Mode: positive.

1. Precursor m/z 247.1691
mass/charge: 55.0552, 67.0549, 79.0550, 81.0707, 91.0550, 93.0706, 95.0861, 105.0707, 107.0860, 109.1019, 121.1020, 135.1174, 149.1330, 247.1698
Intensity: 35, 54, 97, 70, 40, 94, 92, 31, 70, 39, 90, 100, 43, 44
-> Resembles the [M+H-H2O]+ spectrum of FA 18:3;O (m/z 277.2162); the precursor differs by -C2H6. Ion formula C16H23O2+. The scaffold is a hypothesis. Elutes at 10 s.
Assigned peaks: m/z 55.0552 C4H7+ (C12H16O2 lost); m/z 67.0549 C5H7+ (C11H16O2 lost); m/z 79.0550 C6H7+ (C10H16O2 lost); m/z 81.0707 C6H9+ (C10H14O2 lost); m/z 91.0550 C7H7+ (C9H16O2 lost); m/z 93.0706 C7H9+ (C9H14O2 lost); m/z 95.0861 C7H11+ (C9H12O2 lost); m/z 105.0707 C8H9+ (C8H14O2 lost); m/z 107.0860 C8H11+ (C8H12O2 lost); m/z 109.1019 C8H13+ (C8H10O2 lost); m/z 121.1020 C9H13+ (C7H10O2 lost); m/z 135.1174 C10H15+ (C6H8O2 lost); m/z 149.1330 C11H17+ (C5H6O2 lost); m/z 247.1698 precursor

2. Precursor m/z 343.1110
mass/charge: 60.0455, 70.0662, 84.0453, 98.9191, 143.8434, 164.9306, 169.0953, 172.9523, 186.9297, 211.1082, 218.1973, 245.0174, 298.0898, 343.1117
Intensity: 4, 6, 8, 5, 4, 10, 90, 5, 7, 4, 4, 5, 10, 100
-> Likely formula C12H20N2O8 ([M+Na]+, ion C12H20N2NaO8+). Class: Carboxylic acids and derivatives. This ion alone may not settle the call. Elutes at 26 s.
Assigned peaks: m/z 60.0455 C2H6NO+; m/z 70.0662 C4H8N+; m/z 84.0453 C4H6NO+; m/z 169.0953 C6H14N2NaO2+ (C6H6O6 lost); m/z 211.1082 C10H15N2O3+ (C2H5NaO5 lost); m/z 343.1117 precursor

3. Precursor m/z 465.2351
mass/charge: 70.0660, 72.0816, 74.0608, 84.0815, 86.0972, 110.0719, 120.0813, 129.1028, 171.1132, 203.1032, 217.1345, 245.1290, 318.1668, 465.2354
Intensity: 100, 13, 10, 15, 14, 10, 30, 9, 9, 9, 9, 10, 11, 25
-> Likely formula C22H32N4O7 ([M+H]+, ion C22H33N4O7+). Class: Polypeptides. Elutes at 131 s.
Candidates for C22H32N4O7 [M+H]+, with the chance of each: CC(O)C(NC(=O)C(NC(=O)C1CCCN1C(=O)C(N)Cc1ccccc1)C(C)O)C(=O)O (in silico) 0.20; not listed 0.80
Assigned peaks: m/z 70.0660 C4H8N+; m/z 72.0816 C4H10N+; m/z 74.0608 C3H8NO+; m/z 84.0815 C5H10N+; m/z 86.0972 C5H12N+; m/z 110.0719 C5H8N3+; m/z 120.0813 C8H10N+; m/z 129.1028 C6H13N2O+; m/z 171.1132 C8H15N2O2+; m/z 203.1032 C8H15N2O4+; m/z 217.1345 C13H17N2O+; m/z 245.1290 C14H17N2O2+; m/z 318.1668 C13H24N3O6+ (C9H9NO lost); m/z 465.2354 precursor

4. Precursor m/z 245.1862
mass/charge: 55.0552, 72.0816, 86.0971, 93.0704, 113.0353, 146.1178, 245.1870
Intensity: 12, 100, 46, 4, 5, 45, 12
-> Likely formula C12H24N2O3 ([M+H]+, ion C12H25N2O3+). Class: Carboxylic acids and derivatives. Elutes at 141 s.
Assigned peaks: m/z 55.0552 C4H7+ (C8H18N2O3 lost); m/z 72.0816 C4H10N+ (C8H15NO3 lost); m/z 86.0971 C5H12N+ (C7H13NO3 lost); m/z 93.0704 C7H9+ (C5H16N2O3 lost); m/z 113.0353 C4H5N2O2+ (C8H20O lost); m/z 146.1178 C7H16NO2+ (C5H9NO lost); m/z 245.1870 precursor

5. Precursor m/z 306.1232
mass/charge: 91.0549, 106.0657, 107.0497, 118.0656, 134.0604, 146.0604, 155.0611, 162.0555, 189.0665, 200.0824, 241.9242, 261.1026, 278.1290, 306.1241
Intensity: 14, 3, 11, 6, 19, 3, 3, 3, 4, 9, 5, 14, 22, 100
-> The ion is C18H16N3O2+. Elutes at 156 s.
Assigned peaks: m/z 91.0549 C7H7+; m/z 106.0657 C7H8N+; m/z 107.0497 C7H7O+ (C11H9N3O lost); m/z 118.0656 C8H8N+ (C10H8N2O2 lost); m/z 134.0604 C8H8NO+ (C10H8N2O lost); m/z 146.0604 C9H8NO+ (C9H8N2O lost); m/z 155.0611 C10H7N2+ (C8H9NO2 lost); m/z 162.0555 C9H8NO2+ (C9H8N2 lost); m/z 189.0665 C10H9N2O2+ (C8H7N lost); m/z 200.0824 C11H10N3O+ (C7H6O lost); m/z 261.1026 C17H13N2O+ (CH3NO lost); m/z 278.1290 C17H16N3O+ (CO lost); m/z 306.1241 precursor

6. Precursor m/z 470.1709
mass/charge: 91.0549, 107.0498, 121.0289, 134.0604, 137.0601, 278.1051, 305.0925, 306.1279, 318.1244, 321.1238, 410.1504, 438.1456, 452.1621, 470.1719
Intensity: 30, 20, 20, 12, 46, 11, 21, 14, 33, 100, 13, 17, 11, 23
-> The ion is C27H24N3O5+. Elutes at 161 s.
Candidates for C27H23N3O5 [M+H]+, with the chance of each: COC(c1ccc(O)cc1)C1(O)N=C2C(Cc3ccccc3)=NC(c3ccc(O)cc3)=CN2C1=O (in silico) 0.15; COOC1(Cc2ccc(O)cc2)N=C2C(Cc3ccccc3)=NC(c3ccc(O)cc3)=CN2C1=O 0.03; not listed 0.82
Assigned peaks: m/z 91.0549 C7H7+; m/z 107.0498 C7H7O+; m/z 121.0289 C7H5O2+; m/z 134.0604 C8H8NO+; m/z 137.0601 C8H9O2+; m/z 278.1051 C14H16NO5+ (C13H8N2 lost); m/z 305.0925 C18H13N2O3+ (C9H11NO2 lost); m/z 306.1279 C20H18O3+•; m/z 318.1244 C19H16N3O2+ (C8H8O3 lost); m/z 321.1238 C19H17N2O3+ (C8H7NO2 lost); m/z 410.1504 C25H20N3O3+ (C2H4O2 lost); m/z 438.1456 C26H20N3O4+ (CH4O lost); m/z 452.1621 C27H22N3O4+ (H2O lost); m/z 470.1719 precursor

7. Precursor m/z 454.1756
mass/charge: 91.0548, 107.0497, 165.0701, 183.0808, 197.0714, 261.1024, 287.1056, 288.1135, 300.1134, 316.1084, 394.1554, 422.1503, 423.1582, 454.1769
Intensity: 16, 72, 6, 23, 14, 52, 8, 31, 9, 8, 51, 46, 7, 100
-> The ion is C27H24N3O4+. Possibly formed in the source. Elutes at 165 s.
Assigned peaks: m/z 91.0548 C7H7+; m/z 107.0497 C7H7O+; m/z 165.0701 C13H9+; m/z 183.0808 C13H11O+; m/z 197.0714 C12H9N2O+; m/z 261.1024 C17H13N2O+ (C10H11NO3 lost); m/z 287.1056 C15H15N2O4+ (C12H9N lost); m/z 288.1135 C18H14N3O+ (C9H10O3 lost); m/z 300.1134 C19H14N3O+ (C8H10O3 lost); m/z 316.1084 C19H14N3O2+ (C8H10O2 lost); m/z 394.1554 C25H20N3O2+ (C2H4O2 lost); m/z 422.1503 C26H20N3O3+ (CH4O lost); m/z 454.1769 precursor

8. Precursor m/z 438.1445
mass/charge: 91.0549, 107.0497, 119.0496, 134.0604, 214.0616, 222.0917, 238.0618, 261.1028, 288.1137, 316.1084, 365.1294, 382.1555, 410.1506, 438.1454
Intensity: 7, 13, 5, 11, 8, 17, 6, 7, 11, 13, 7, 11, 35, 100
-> Likely formula C26H19N3O4 ([M+H]+, ion C26H20N3O4+). Elutes at 165 s.
Candidates for C26H19N3O4 [M+H]+, with the chance of each: O=C1C(=Cc2ccc(O)cc2)N=C2C(Cc3cccc(O)c3)=NC(c3ccc(O)cc3)=CN12 (in silico) 0.06; O=C1C(=Cc2ccc(O)c(O)c2)N=C2C(Cc3ccccc3)=NC(c3ccc(O)cc3)=CN12 (in silico) 0.06; not listed 0.88
Assigned peaks: m/z 91.0549 C7H7+; m/z 107.0497 C7H7O+; m/z 119.0496 C8H7O+; m/z 134.0604 C8H8NO+; m/z 214.0616 C11H8N3O2+; m/z 222.0917 C15H12NO+; m/z 238.0618 C13H8N3O2+; m/z 261.1028 C17H13N2O+ (C9H7NO3 lost); m/z 288.1137 C18H14N3O+ (C8H6O3 lost); m/z 316.1084 C19H14N3O2+ (C7H6O2 lost); m/z 365.1294 C24H17N2O2+ (C2H3NO2 lost); m/z 382.1555 C24H20N3O2+ (C2O2 lost); m/z 410.1506 C25H20N3O3+ (CO lost); m/z 438.1454 precursor

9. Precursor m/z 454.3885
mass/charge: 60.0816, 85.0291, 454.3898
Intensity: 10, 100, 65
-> The ion is C27H52NO4+. Class: Fatty Acyls. Elutes at 185 s.
Assigned peaks: m/z 60.0816 C3H10N+; m/z 85.0291 C4H5O2+; m/z 454.3898 precursor

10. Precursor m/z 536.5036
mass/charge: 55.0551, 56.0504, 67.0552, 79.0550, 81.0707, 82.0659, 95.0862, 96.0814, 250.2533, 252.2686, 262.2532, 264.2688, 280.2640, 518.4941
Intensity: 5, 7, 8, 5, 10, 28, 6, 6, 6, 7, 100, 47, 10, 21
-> Lipid: Cer 34:2;O2 (C34H65NO3, [M+H]+). Elutes at 235 s.
Assigned peaks: m/z 55.0551 C4H7+; m/z 56.0504 C3H6N+; m/z 67.0552 C5H7+; m/z 79.0550 C6H7+; m/z 81.0707 C6H9+; m/z 82.0659 C5H8N+; m/z 95.0862 C7H11+; m/z 96.0814 C6H10N+; m/z 250.2533 C17H32N+; m/z 262.2532 C18H32N+; m/z 264.2688 C18H34N+; m/z 280.2640 C18H34NO+; m/z 518.4941 C34H64NO2+ (H2O lost)

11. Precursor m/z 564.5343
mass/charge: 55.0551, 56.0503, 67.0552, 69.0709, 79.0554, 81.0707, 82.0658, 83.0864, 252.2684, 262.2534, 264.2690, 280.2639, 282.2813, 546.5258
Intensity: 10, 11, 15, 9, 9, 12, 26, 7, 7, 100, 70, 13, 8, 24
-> [M+H]+ of Cer 36:2;O2, C36H69NO3 (rule-based lipid annotation). Elutes at 250 s.
Assigned peaks: m/z 55.0551 C4H7+; m/z 56.0503 C3H6N+; m/z 67.0552 C5H7+; m/z 69.0709 C5H9+; m/z 79.0554 C6H7+; m/z 81.0707 C6H9+; m/z 82.0658 C5H8N+; m/z 83.0864 C6H11+; m/z 262.2534 C18H32N+; m/z 264.2690 C18H34N+; m/z 280.2639 C18H34NO+; m/z 282.2813 C18H36NO+; m/z 546.5258 C36H68NO2+ (H2O lost)

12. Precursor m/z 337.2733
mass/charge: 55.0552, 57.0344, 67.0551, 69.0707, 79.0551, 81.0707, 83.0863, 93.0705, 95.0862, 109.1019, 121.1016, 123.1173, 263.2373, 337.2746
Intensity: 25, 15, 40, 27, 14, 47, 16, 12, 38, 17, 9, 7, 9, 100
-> Lipid MG 18:2 (C21H38O4, [M+H-H2O]+); chains and positions are not fixed. Elutes at 279 s.
Assigned peaks: m/z 55.0552 C4H7+; m/z 57.0344 C3H5O+; m/z 67.0551 C5H7+; m/z 69.0707 C5H9+; m/z 79.0551 C6H7+; m/z 81.0707 C6H9+; m/z 83.0863 C6H11+; m/z 93.0705 C7H9+; m/z 95.0862 C7H11+; m/z 109.1019 C8H13+; m/z 121.1016 C9H13+; m/z 123.1173 C9H15+; m/z 263.2373 C18H31O+ (C3H6O2 lost); m/z 337.2746 precursor

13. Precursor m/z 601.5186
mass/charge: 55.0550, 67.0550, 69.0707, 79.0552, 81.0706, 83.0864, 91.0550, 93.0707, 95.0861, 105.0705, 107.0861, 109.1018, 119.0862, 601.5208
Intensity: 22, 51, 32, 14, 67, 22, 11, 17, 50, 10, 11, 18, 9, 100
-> The ion is C39H69O4+. Class: Glycerolipids. Elutes at 280 s.
Assigned peaks: m/z 55.0550 C4H7+; m/z 67.0550 C5H7+; m/z 69.0707 C5H9+; m/z 79.0552 C6H7+; m/z 81.0706 C6H9+; m/z 83.0864 C6H11+; m/z 91.0550 C7H7+; m/z 93.0707 C7H9+; m/z 95.0861 C7H11+; m/z 105.0705 C8H9+; m/z 107.0861 C8H11+; m/z 109.1018 C8H13+; m/z 119.0862 C9H11+; m/z 601.5208 precursor

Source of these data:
Source: Mus musculus
Instrument: Q Exactive Plus
Preparation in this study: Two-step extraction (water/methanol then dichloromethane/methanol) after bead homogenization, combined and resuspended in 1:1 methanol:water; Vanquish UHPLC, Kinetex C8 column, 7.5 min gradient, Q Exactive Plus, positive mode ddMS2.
Treatment: influenza A virus infection
Health: influenza
Material: lung tissue
Extract: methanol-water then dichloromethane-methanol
Latitude and longitude as deposited: 35.19 N, 97.44 W
Method: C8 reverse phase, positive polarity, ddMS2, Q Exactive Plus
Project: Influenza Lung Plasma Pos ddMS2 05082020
